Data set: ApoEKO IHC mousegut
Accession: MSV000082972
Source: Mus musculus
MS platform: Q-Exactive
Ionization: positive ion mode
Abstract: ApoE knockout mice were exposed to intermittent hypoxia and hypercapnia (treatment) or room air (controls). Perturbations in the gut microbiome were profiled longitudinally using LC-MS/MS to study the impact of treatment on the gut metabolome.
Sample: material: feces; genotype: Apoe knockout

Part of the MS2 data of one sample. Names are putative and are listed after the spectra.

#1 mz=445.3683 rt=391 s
medium, 5-20%: 177.0916 [C11H13O2+] / 204.1160 / 429.3690 / 179.0708 [C10H11O3+] / 176.0839 [C11H12O2+•] / 111.1171 [C8H15+] / 191.1074 [C12H15O2+] / 85.1014 [C6H13+] / 109.1016 [C8H13+] / 175.0760 [C11H11O2+] / 221.1176 [C13H17O3+] / 163.1483 [C12H19+] / 107.0858 [C8H11+] / 55.0548 [C4H7+] / 93.0700 [C7H9+] / 121.1016 [C9H13+] / 445.3679 [C29H49O3+ (precursor)] / 149.1329 [C11H17+] / 123.1172 [C9H15+] / 165.0551 [C9H9O3+]
strong, 20-100%: 428.3653 [C29H48O2+•] / 165.0914 [C10H13O2+] / 203.1075 [C13H15O2+] / 69.0703 [C5H9+] / 139.0760 [C8H11O2+] / 217.1227 [C14H17O2+] / 57.0704 [C4H9+] / 81.0701 [C6H9+] / 83.0858 [C6H11+] / 151.0758 [C9H11O2+] / 164.0836 [C10H12O2+•] / 189.0917 [C12H13O2+] / 71.0859 [C5H11+] / 205.1231 [C13H17O2+] / 95.0857 [C7H11+] / 97.1014 [C7H13+]
#2 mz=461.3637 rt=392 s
medium, 5-20%: 151.0757 [C9H11O2+] / 179.0710 [C10H11O3+] / 431.3528 [C28H47O3+ (CH2O lost)] / 107.0859 [C8H11+] / 109.0652 [C7H9O+] / 203.1074 [C13H15O2+] / 93.0702 [C7H9+] / 109.1015 [C8H13+] / 123.1172 [C9H15+] / 55.0548 [C4H7+] / 139.0757 [C8H11O2+] / 164.0834 / 205.1231 [C13H17O2+] / 149.0965 [C10H13O+] / 157.1013 [C12H13+] / 401.3428 [C27H45O2+ (C2H4O2 lost)] / 444.3595 / 187.1122 [C13H15O+] / 163.0753 [C10H11O2+] / 147.1174 [C11H15+] / 123.0809 [C8H11O+] / 173.0966 [C12H13O+] / 159.1168 [C12H15+]
strong, 20-100%: 167.0706 [C9H11O3+] / 165.0914 [C10H13O2+] / 69.0703 [C5H9+] / 137.0603 [C8H9O2+] / 57.0704 [C4H9+] / 83.0858 [C6H11+] / 95.0856 [C7H11+] / 81.0701 [C6H9+] / 71.0859 [C5H11+] / 97.1014 [C7H13+] / 111.1172 [C8H15+] / 85.1014 [C6H13+] / 177.0915 [C11H13O2+]
#3 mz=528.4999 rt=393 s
weak, 0-5%: 85.1014 [C6H13+]
medium, 5-20%: 228.2327 [C14H30NO+] / 236.2375 [C16H30N+] / 95.0857 [C7H11+] / 57.0704 [C4H9+] / 318.3007 [C18H40NO3+] / 237.2410 / 81.0702 [C6H9+] / 71.0859 [C5H11+] / 283.2827 / 265.2726 / 254.2482 [C16H32NO+] / 265.2532 [C18H33O+] / 492.4784 [C32H62NO2+ (2 H2O lost)] / 109.1016 [C8H13+] / 56.0500 [C3H6N+] / 528.5020 [C32H66NO4+ (precursor)] / 83.0858 [C6H11+] / 69.0702 [C5H9+] / 67.0546 [C5H7+] / 301.2936 / 272.2590 [C16H34NO2+] / 97.1014 [C7H13+] / 270.2795 [C17H36NO+] / 252.2690 [C17H34N+]
strong, 20-100%: 60.0449 [C2H6NO+] / 510.4903 [C32H64NO3+ (H2O lost)] / 282.2795 [C18H36NO+] / 264.2689 [C18H34N+] / 300.2901 [C18H38NO2+] / 511.4937
#4 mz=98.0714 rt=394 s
weak, 0-5%: 70.0655 / 82.0483 / 56.0136
medium, 5-20%: 72.0448 / 58.0293 / 82.0654 / 71.0608 [C3H7N2+ (HCN lost)] / 58.0656 [C3H8N+ (CN2 lost)]
strong, 20-100%: 98.0715 [C4H8N3+ (precursor)] / 81.0450 [C4H5N2+ (NH3 lost)] / 57.0453 [C2H5N2+ (C2H3N lost)] / 56.0500 [C3H6N+ (CH2N2 lost)] / 54.0344 [C3H4N+ (CH4N2 lost)]
#5 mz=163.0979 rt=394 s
medium, 5-20%: 163.0980 [C8H11N4+ (precursor)] / 122.0717 [C6H8N3+ (C2H3N lost)] / 54.0344 [C3H4N+ (C5H7N3 lost)]
strong, 20-100%: 124.0874 [C6H10N3+ (C2HN lost)] / 81.0450 [C4H5N2+ (C4H6N2 lost)] / 82.0528 / 123.0795 [C6H9N3+•]
#6 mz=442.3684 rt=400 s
weak, 0-5%: 385.3293 / 133.1017 [C10H13+]
medium, 5-20%: 384.3263 [C26H42NO+ (C3H6O lost)] / 70.0655 [C4H8N+] / 86.0602 [C4H8NO+] / 112.1123 [C7H14N+] / 58.0292 [C2H4NO+] / 67.0546 [C5H7+] / 95.0856 [C7H11+] / 85.0843
strong, 20-100%: 84.0809 [C5H10N+] / 442.3682 [C29H48NO2+ (precursor)]
#7 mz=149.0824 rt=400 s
weak, 0-5%: 113.9640
medium, 5-20%: 108.0559 [C5H6N3+ (C2H3N lost)] / 87.0042 / 68.0499 [C4H6N+ (C3H3N3 lost)] / 110.0204
strong, 20-100%: 67.0295 [C3H3N2+ (C4H6N2 lost)] / 149.0825 [C7H9N4+ (precursor)] / 109.0763 [C6H9N2+ (CN2 lost)]
#8 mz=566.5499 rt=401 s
medium, 5-20%: 310.3108 [C20H40NO+] / 252.2688 [C17H34N+] / 293.3035 / 82.0653 [C5H8N+] / 283.2828
strong, 20-100%: 264.2688 [C18H34N+] / 292.3001 [C20H38N+] / 282.2794 [C18H36NO+] / 265.2722
#9 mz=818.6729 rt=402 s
weak, 0-5%: 356.3530 [C22H46NO2+] / 184.0738 / 109.1014 [C8H13+] / 301.2937 / 121.1015 [C9H13+]
medium, 5-20%: 283.2827 / 639.6124 / 265.2527 [C18H33O+] / 57.0340 [C3H5O+] / 117.0913 [C6H13O2+] / 252.2688 [C17H34N+] / 86.0602 [C4H8NO+] / 265.2721 / 95.0856 [C7H11+] / 69.0702 [C5H9+] / 83.0857 [C6H11+] / 81.0701 [C6H9+] / 97.1014 [C7H13+] / 299.1393 / 270.2794 [C17H36NO+] / 620.5981 [C40H78NO3+ (C6H14O7 lost)] / 656.6187 [C40H82NO5+ (C6H10O5 lost)] / 57.0704 [C4H9+] / 71.0859 [C5H11+] / 93.0701 [C7H9+] / 56.0500 [C3H6N+] / 87.0442 [C4H7O2+] / 90.0550 [C3H8NO2+] / 115.0757 [C6H11O2+] / 67.0546 [C5H7+]
strong, 20-100%: 60.0449 [C2H6NO+] / 282.2794 [C18H36NO+] / 264.2688 [C18H34N+] / 59.0496 [C3H7O+] / 638.6089 [C40H80NO4+ (C6H12O6 lost)] / 300.2900 [C18H38NO2+]
#10 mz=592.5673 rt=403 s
medium, 5-20%: 327.3371 / 311.3141 / 280.3001 [C19H38N+] / 82.0653
strong, 20-100%: 310.3107 [C20H40NO+] / 292.3001 [C20H38N+] / 309.3266 / 293.3034 / 264.2687 [C18H34N+]
#11 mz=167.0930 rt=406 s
weak, 0-5%: 126.1029 / 139.0746 / 125.9728
medium, 5-20%: 124.0874 [C6H10N3+ (HNCO lost)] / 167.0931 [C7H11N4O+ (precursor)] / 125.0899 / 150.0665 [C7H8N3O+ (NH3 lost)] / 149.0713 / 127.0506 / 127.0619 [C4H7N4O+ (C3H4 lost)] / 98.0476 / 126.0781 / 126.0860 / 109.0764 [C6H9N2+ (CH2N2O lost)] / 126.0555 / 84.0446 [C4H6NO+ (C3H5N3 lost)]
strong, 20-100%: 125.0826 [C5H9N4+ (C2H2O lost)] / 126.0666 [C5H8N3O+ (C2H3N lost)]
#12 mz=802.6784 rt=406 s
weak, 0-5%: 56.0500 [C3H6N+] / 67.0546 [C5H7+]
medium, 5-20%: 184.0739 [C9H12O4+•] / 340.3576 [C22H46NO+] / 318.3006 [C18H40NO3+] / 640.6243 [C40H82NO4+ (C6H10O5 lost)] / 95.0857 [C7H11+] / 57.0704 [C4H9+] / 283.2828 / 265.2528 [C18H33O+] / 81.0701 [C6H9+] / 59.0496 [C3H7O+] / 71.0859 [C5H11+] / 265.2721 / 641.6288 / 109.1015 [C8H13+] / 301.2932 / 97.1013 [C7H13+] / 83.0857 [C6H11+] / 85.1013 [C6H13+] / 604.6032 [C40H78NO2+ (C6H14O7 lost)] / 69.0702 [C5H9+] / 252.2687 [C17H34N+]
strong, 20-100%: 60.0449 [C2H6NO+] / 282.2794 [C18H36NO+] / 264.2688 [C18H34N+] / 622.6138 [C40H80NO3+ (C6H12O6 lost)] / 300.2899 [C18H38NO2+] / 623.6172
#13 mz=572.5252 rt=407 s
weak, 0-5%: 93.0700 [C7H9+] / 71.0859 [C5H11+] / 301.2935
medium, 5-20%: 283.2828 / 86.0602 [C4H8NO+] / 555.5181 / 265.2527 [C18H33O+] / 252.2688 [C17H34N+] / 265.2721 / 83.0857 [C6H11+] / 292.3002 [C20H38N+] / 95.0856 [C7H11+] / 69.0703 [C5H9+] / 81.0701 [C6H9+] / 536.5061 [C34H66NO3+ (2 H2O lost)] / 97.1014 [C7H13+] / 56.0500 [C3H6N+] / 270.2794 [C17H36NO+] / 272.2587 [C16H34NO2+] / 67.0546 [C5H7+] / 57.0704 [C4H9+] / 121.1016 [C9H13+] / 109.1015 [C8H13+] / 90.0551 [C3H8NO2+]
strong, 20-100%: 60.0449 [C2H6NO+] / 282.2795 [C18H36NO+] / 264.2689 [C18H34N+] / 554.5148 [C34H68NO4+ (H2O lost)] / 300.2900 [C18H38NO2+]
#14 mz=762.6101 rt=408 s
weak, 0-5%: 342.3001 [C20H40NO3+] / 109.1013 [C8H13+] / 135.1172 [C10H15+] / 67.0546 [C5H7+] / 565.5391 / 90.0550 [C3H8NO2+] / 93.0699 [C7H9+]
medium, 5-20%: 283.2827 / 600.5565 [C36H74NO5+ (C6H10O5 lost)] / 265.2528 [C18H33O+] / 564.5353 [C36H70NO3+ (C6H14O7 lost)] / 59.0496 [C3H7O+] / 265.2722 / 86.0602 [C4H8NO+] / 252.2686 [C17H34N+] / 95.0856 [C7H11+] / 83.0857 [C6H11+] / 301.2934 / 81.0701 [C6H9+] / 69.0703 [C5H9+] / 310.3102 [C20H40NO+] / 57.0704 [C4H9+] / 56.0500 [C3H6N+] / 97.1013 [C7H13+] / 270.2792 [C17H36NO+] / 601.5598 / 318.3002 [C18H40NO3+] / 121.1015 [C9H13+] / 71.0858 [C5H11+]
strong, 20-100%: 282.2794 [C18H36NO+] / 60.0449 [C2H6NO+] / 582.5460 [C36H72NO4+ (C6H12O6 lost)] / 264.2688 [C18H34N+] / 300.2899 [C18H38NO2+] / 583.5497
#15 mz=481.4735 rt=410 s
weak, 0-5%: 197.2021 [C12H25N2+] / 300.3095
medium, 5-20%: 299.3060 [C18H39N2O+ (C12H22O lost)] / 198.1861 [C12H24NO+] / 227.2203 / 310.3109 [C20H40NO+ (C10H21NO lost)] / 481.4731 [C30H61N2O2+ (precursor)] / 254.2484 [C16H32NO+]
strong, 20-100%: 226.2168 [C14H28NO+] / 282.2795 [C18H36NO+ (C12H25NO lost)] / 225.2328 [C14H29N2+] / 281.2954 [C18H37N2+] / 243.2434 [C14H31N2O+] / 283.2829
#16 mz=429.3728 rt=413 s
medium, 5-20%: 205.1228 [C13H17O2+] / 429.3733 [C29H49O2+ (precursor)] / 163.1119 [C11H15O+] / 57.0704 [C4H9+] / 166.0943 / 71.0859 [C5H11+] / 177.0914 [C11H13O2+] / 191.1073 [C12H15O2+] / 149.0964 [C10H13O+]
strong, 20-100%: 165.0913 [C10H13O2+] / 164.0835 [C10H12O2+•]
#17 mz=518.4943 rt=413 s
weak, 0-5%: 121.1016 [C9H13+]
medium, 5-20%: 265.2724 / 237.2410 / 252.2688 [C17H34N+] / 82.0654 [C5H8N+] / 282.2797 [C18H36NO+] / 254.2482 [C16H32NO+] / 95.0857 [C7H11+] / 224.2376 [C15H30N+] / 81.0701 [C6H9+] / 263.2566 / 93.0701 [C7H9+] / 518.4960 [C34H64NO2+ (precursor)]
strong, 20-100%: 264.2689 [C18H34N+] / 236.2375 [C16H30N+] / 262.2532 [C18H32N+]
#18 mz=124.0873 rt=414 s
weak, 0-5%: 84.0446 / 83.0562 / 107.0606 [C6H7N2+ (NH3 lost)]
medium, 5-20%: 82.0528 / 83.0606 [C4H7N2+ (C2H3N lost)]
strong, 20-100%: 124.0874 [C6H10N3+ (precursor)]

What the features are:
1 (445.3683): Composition C29H49O3+; not identified further. Confidence 0.98.
2 (461.3637): Ion formula probably C29H49O4+. Confidence 0.54.
3 (528.4999): Ion C32H66NO4+, likely [M+H]+ of C32H65NO4; structure open. Class: Sphingolipids.
4 (98.0714): Composition C4H8N3+; not identified further. Confidence 1.00.
5 (163.0979): Composition C8H11N4+; not identified further. Confidence 0.94.
6 (442.3684): Ion C29H48NO2+, likely [M+H]+ of C29H47NO2; structure open. Confidence 0.81.
Structure candidates for C29H47NO2 [M+H]+, most likely first: 15% COC1CCC2(C)C(CCC3C4CCC5(CC(C)=C4CC32)OC2CC(C)CNC2C5C)C1; 10% CC(CC1CCCCN(C)C1=O)C1CCC2C3CC=C4CC(O)CCC4(C)C3CCC12C; 6% CCN1CCCC(CC(C)C2CCC3C4CC=C5CC(O)CCC5(C)C4CCC23C)C1=O; 4% CC1=C2CC3C(CCC4CC(C)CCC43C)C2CCC2(C1)OC1CC(C)CN(O)C1C2C; 3% CC(=O)OC1CCC2(C)C(=CCC3C2CCC2(C)C(C(C)C4CCC(C)CN4)CCC32)C1 (in silico); 62% something else
7 (149.0824): Composition C7H9N4+; not identified further.
Structure candidates for C7H8N4 [M+H]+, most likely first: 8% (2,6-dimethylpyrimidin-4-yl)cyanamide, Cc1cc(NC#N)nc(C)n1; 3% Cc1nc(C)nc(CC#N)n1 (in silico); 89% something else
8 (566.5499): Level 3: Cer 18:1;O2/18:0 | C36H71NO3 | [M+H]+.
9 (818.6729): Ion C46H92NO10+, likely [M+H]+ of C46H91NO10; structure open. Confidence 0.98.
10 (592.5673): Level 3: C38H73NO3 | [M+H]+ | Cer 20:1;O2/18:1 or isomer. Double-bond positions are not determined.
11 (167.0930): Composition C7H11N4O+; not identified further. Confidence 0.96.
12 (802.6784): Ion C46H92NO9+, likely [M+H]+ of C46H91NO9; structure open. Confidence 0.98.
13 (572.5252): Composition C34H70NO5+; not identified further. Class: Sphingolipids.
14 (762.6101): Ion C42H84NO10+, likely [M+H]+ of C42H83NO10; structure open. Class: Sphingolipids.
15 (481.4735): Ion C30H61N2O2+, likely [M+H]+ of C30H60N2O2; structure open.
Structure candidates for C30H60N2O2 [M+H]+, most likely first: 18% CCCCCCCCCCCCCCCC(=O)NCCNC(=O)CCCCCCCCCCC (in silico); 82% something else
16 (429.3728): Composition C29H49O2+; not identified further. Class: Prenol lipids.
17 (518.4943): ceramide; Cer 34:2;O2; C34H65NO3; [M+H-H2O]+.
18 (124.0873): Composition C6H10N3+; not identified further.
